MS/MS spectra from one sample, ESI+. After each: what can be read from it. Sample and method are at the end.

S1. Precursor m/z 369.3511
Low: m/z 95.0863 [C7H11+] 109.1012 [C8H13+] 119.0856 [C9H11+] 121.1015 [C9H13+] 133.1009 [C10H13+] 149.1321 [C11H17+] 175.1481 [C13H19+] 189.1638 [C14H21+] 201.1637 [C15H21+] 203.1787 [C15H23+] 215.1802 [C16H23+] 229.1956 [C17H25+] 233.2255 [C17H29+] 243.2109 [C18H27+] 257.2256 [C19H29+] 259.2419 [C19H31+] 273.2579 [C20H33+ (C7H12 lost)] 287.2744 [C21H35+ (C6H10 lost)]
Mid: m/z 135.1165 [C10H15+] 147.1165 [C11H15+] 161.1323 [C12H17+]
High: m/z 369.3525 [C27H45+ (precursor)]
Call: Composition C27H45+; not identified further. Likely class: Steroids and steroid derivatives. It comes off at 10.6 min.

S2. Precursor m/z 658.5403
Low: m/z 121.1016 131.0852 135.1164 145.1016 159.1169 173.1315 175.1462 185.1314 187.1478 201.1632 [C15H21+] 265.2543 287.2399 311.2568 361.2764
Mid: m/z 267.2095 [C20H27+] 285.2215 [C20H29O+] 337.2729 [C21H37O3+] 359.2587 [C23H35O3+] 623.5033 [C41H67O4+ (H2O + NH3 lost)]
High: m/z 339.2897 [C21H39O3+] 641.5146 [C41H69O5+ (NH3 lost)] 658.5410 [C41H72NO5+ (precursor)]
Call: DG 18:1_20:5, C41H68O5, [M+NH4]+; diacylglycerol by its class-specific fragments. It comes off at 7.3 min.

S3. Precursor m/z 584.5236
Low: m/z 135.1151 157.0802 213.1081 234.2426 339.2934 507.3434 525.3381 535.5090 549.5259 567.5626
Mid: m/z 234.2195 [C16H28N+] 312.2627 465.3912 503.4628 [C30H63O5+ (C5H7N lost)] 549.4409 549.5477 567.4413 567.5032 567.5253
High: m/z 311.2597 [C22H33N+•] 313.2710 [C19H37O3+] 549.4863 [C35H65O4+ (H2O + NH3 lost)]
Call: Composition C35H70NO5+; not identified further. Likely class: Glycerolipids. It comes off at 8.3 min.

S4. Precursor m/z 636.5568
Low: m/z 121.1009 135.1164 149.1315 245.2254 247.2425 263.2368 [C18H31O+] 265.2521 527.4789 545.4937
Mid: m/z 619.5294 [C39H71O5+ (NH3 lost)] 636.5550 [C39H74NO5+ (precursor)]
High: m/z 337.2732 [C21H37O3+] 339.2885 [C21H39O3+] 601.5181 [C39H69O4+ (H2O + NH3 lost)]
Call: Head-group and chain ions give diacylglycerol: DG 18:1_18:2, C39H70O5, [M+NH4]+. It comes off at 7.6 min.

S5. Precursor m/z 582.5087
Low: m/z 121.1009 135.1163 149.1318 219.2095 237.2204 [C16H29O+] 310.2733 545.7277
Mid: m/z 565.4821 [C35H65O5+ (NH3 lost)] 582.5078 [C35H68NO5+ (precursor)]
High: m/z 311.2568 [C19H35O3+] 547.4701 [C35H63O4+ (H2O + NH3 lost)]
Call: Lipid: DG 16:1_16:1 (C35H64O5, [M+NH4]+). It comes off at 6.9 min.

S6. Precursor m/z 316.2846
Low: m/z 57.0725 81.0727 83.0853 95.0865 109.1017 [C8H13+] 111.1132 123.1168 135.1144 141.1270 155.1390 161.1292 179.1787 235.2390 253.2536 [C17H33O+ (CH5NO2 lost)] 267.1866 299.2170
Mid: m/z 212.2365 [C14H30N+] 245.2262 [C18H29+ (H9NO3 lost)] 263.2364 [C18H31O+ (2 H2O + NH3 lost)]
High: m/z 281.2477 [C18H33O2+ (H2O + NH3 lost)] 299.2569 [C18H35O3+ (NH3 lost)] 316.2845 [C18H38NO3+ (precursor)]
Call: Composition C18H38NO3+; not identified further. Likely class: Fatty Acyls. It comes off at 1.1 min.

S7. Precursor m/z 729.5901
Low: m/z 86.0969 124.9994 528.5150 570.5250 727.2698
Mid: m/z 711.5807 [C41H80N2O5P+ (H2O lost)]
High: m/z 184.0726 [C5H15NO4P+] 729.5895 [C41H82N2O6P+ (precursor)]
Call: SM 36:2;O2, C41H81N2O6P, [M+H]+; sphingomyelin by its class-specific fragments. It comes off at 6.6 min.

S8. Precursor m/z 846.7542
Low: m/z 237.2208 549.4835 [C35H65O4+] 603.5344 [C39H71O4+] 829.7280 [C53H97O6+ (NH3 lost)]
Mid: m/z 547.4704 [C35H63O4+] 573.4869 [C37H65O4+]
High: m/z 575.5032 [C37H67O4+] 846.7543 [C53H100NO6+ (precursor)]
Call: Level 3: TG 50:3 | C53H96O6 | [M+NH4]+. It comes off at 11.3 min.

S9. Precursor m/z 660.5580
Low: m/z 121.1014 131.0847 135.1153 231.2095 269.2271 287.2336 287.2847 297.2605 315.2670 [C22H35O+] 353.3548 363.2854 615.5757
Mid: m/z 308.2932 [C20H38NO+] 311.2562 [C19H35O3+] 336.3268 [C22H42NO+] 337.2757 [C24H35N+•] 339.2880 [C21H39O3+] 361.2705 [C23H37O3+] 389.3046 [C25H41O3+] 625.5186 [C41H69O4+ (H2O + NH3 lost)]
High: m/z 643.5291 [C41H71O5+ (NH3 lost)] 660.5520 [C41H74NO5+ (precursor)]
Call: Composition C41H74NO5+; not identified further. Likely class: Glycerolipids. It comes off at 7.5 min.

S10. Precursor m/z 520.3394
Low: m/z 86.0972 104.1073 124.9996 337.2761 518.6881
Mid: m/z 502.3283 [C26H49NO6P+ (H2O lost)]
High: m/z 184.0731 [C5H15NO4P+] 520.3397 [C26H51NO7P+ (precursor)]
Call: Lipid: LPC 18:2 (C26H50NO7P, [M+H]+). The chain is known only by its carbons and double bonds. It comes off at 1.4 min.

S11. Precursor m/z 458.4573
Low: m/z 81.0713 83.0853 95.0873 109.1023 111.0452 121.1021 129.0562 135.1157 137.1334 149.1362 177.1637 233.2216 291.3000 303.3062 305.3126 315.1888 422.0792 441.3956
Mid: m/z 387.3965 [C28H51+ (H9NO3 lost)] 405.4081 [C28H53O+ (2 H2O + NH3 lost)]
High: m/z 423.4187 [C28H55O2+ (H2O + NH3 lost)] 441.4277 [C28H57O3+ (NH3 lost)]
Call: Composition C28H60NO3+; not identified further. It comes off at 5.2 min.

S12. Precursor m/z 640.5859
Low: m/z 266.2816 342.3085 353.3021 365.3325 367.3237 369.3350 [C23H45O3+] 569.5887 569.6163 587.6142 604.5927 605.6258 623.5326 623.5667 623.5997 623.6245 623.6467
Mid: m/z 311.2573 [C19H35O3+] 340.2966 622.6099
High: m/z 339.2894 [C21H39O3+] 341.3056 [C21H41O3+] 605.5460 [C39H73O4+ (H2O + NH3 lost)]
Call: Level 3: DG 18:0_18:1 | C39H74O5 | [M+NH4]+. It comes off at 8.4 min.

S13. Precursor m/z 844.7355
Low: m/z 184.0715 545.4564 [C35H61O4+] 549.4865 571.4718 575.4995 601.5134 603.5345 786.5916 809.7172 827.7159 [C53H95O6+ (NH3 lost)]
Mid: m/z 547.4725 [C35H63O4+]
High: m/z 573.4845 [C37H65O4+] 844.7376 [C53H98NO6+ (precursor)]
Call: Lipid: TG 50:4 (C53H94O6, [M+NH4]+). Sum composition; the individual chains are not resolved. It comes off at 12.5 min.

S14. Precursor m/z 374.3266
Low: m/z 67.0550 69.0712 81.0703 83.0873 93.0693 95.0850 [C7H11+] 97.1014 107.0847 109.1015 121.1001 [C9H13+] 123.1154 149.1310 [C11H17+] 151.1465 163.1480 165.1615
Mid: m/z 135.1155 [C10H15+] 247.2407 [C18H31+] 283.2613 [C18H35O2+ (C3H9NO2 lost)]
High: m/z 265.2519 [C18H33O+] 339.2888 [C21H39O3+ (H2O + NH3 lost)] 357.3000 [C21H41O4+ (NH3 lost)] 374.3260 [C21H44NO4+ (precursor)]
Call: Lipid MG 18:1 (C21H40O4, [M+NH4]+); chains and positions are not fixed. It comes off at 3.0 min.

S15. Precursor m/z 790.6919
Low: m/z 184.0713 237.2234 311.2574 [C19H35O3+] 491.4062 493.4248 549.4893 [C35H65O4+] 573.4960 732.5530 773.6702 773.8041 773.8365 788.1856
Mid: m/z 519.4389 [C33H59O4+] 547.4727 [C35H63O4+] 605.5448 [C39H73O4+]
High: m/z 790.6907 [C49H92NO6+ (precursor)]
Call: [M+NH4]+ of TG 46:3, C49H88O6 (rule-based lipid annotation). It comes off at 11.4 min.

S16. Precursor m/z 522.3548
Low: m/z 86.0971 124.9993 [C2H6O4P+] 166.0619 339.2876 520.6942
Mid: m/z 504.3455 [C26H51NO6P+ (H2O lost)]
High: m/z 184.0723 [C5H15NO4P+] 522.3544 [C26H53NO7P+ (precursor)]
Call: Composition C26H53NO7P+; not identified further. Likely class: Glycerophospholipids. It comes off at 1.6 min.

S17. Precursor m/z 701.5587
Low: m/z 86.0974 124.9997 500.4806 542.4921 699.3269
Mid: m/z 683.5455 [C39H76N2O5P+ (H2O lost)]
High: m/z 184.0727 [C5H15NO4P+] 701.5561 [C39H78N2O6P+ (precursor)]
Call: SM 34:2;O2, C39H77N2O6P, [M+H]+; sphingomyelin by its class-specific fragments. Sum composition; the individual chains are not resolved. It comes off at 5.9 min.

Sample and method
Organism: Aedes albopictus
Material: eggs
Time: 11 days post-oviposition
Treatment: short day photoperiod (8h light:16h dark), diapause
Method: QTOF positive mode
Title: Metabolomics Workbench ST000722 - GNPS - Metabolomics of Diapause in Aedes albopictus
